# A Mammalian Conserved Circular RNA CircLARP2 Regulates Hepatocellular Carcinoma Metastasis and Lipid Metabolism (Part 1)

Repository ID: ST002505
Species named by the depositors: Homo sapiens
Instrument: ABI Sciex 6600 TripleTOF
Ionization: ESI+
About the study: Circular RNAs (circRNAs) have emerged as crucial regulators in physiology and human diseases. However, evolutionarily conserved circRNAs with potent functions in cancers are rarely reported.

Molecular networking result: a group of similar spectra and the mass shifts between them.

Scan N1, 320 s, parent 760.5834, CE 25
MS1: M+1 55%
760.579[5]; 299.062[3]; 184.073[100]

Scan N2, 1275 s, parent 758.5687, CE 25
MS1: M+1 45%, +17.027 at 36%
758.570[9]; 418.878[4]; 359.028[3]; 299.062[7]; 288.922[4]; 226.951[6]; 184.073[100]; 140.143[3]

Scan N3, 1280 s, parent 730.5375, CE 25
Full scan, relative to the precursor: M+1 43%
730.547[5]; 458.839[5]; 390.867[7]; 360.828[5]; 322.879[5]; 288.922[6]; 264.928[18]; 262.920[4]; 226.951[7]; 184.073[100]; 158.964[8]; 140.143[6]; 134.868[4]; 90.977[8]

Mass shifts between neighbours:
N1 - N2: 2.015 (+H2)
N2 - N3: 28.031 (+C2H4)

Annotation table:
N1: Level 3: PC 34:1 | C42H82NO8P | [M+H]+. Only the total of carbons and double bonds is known.
N2: PC 34:2, C42H80NO8P, [M+H]+; phosphatidylcholine by its class-specific fragments. Only the total of carbons and double bonds is known.
N3: Level 3: PC 32:2 | C40H76NO8P | [M+H]+.
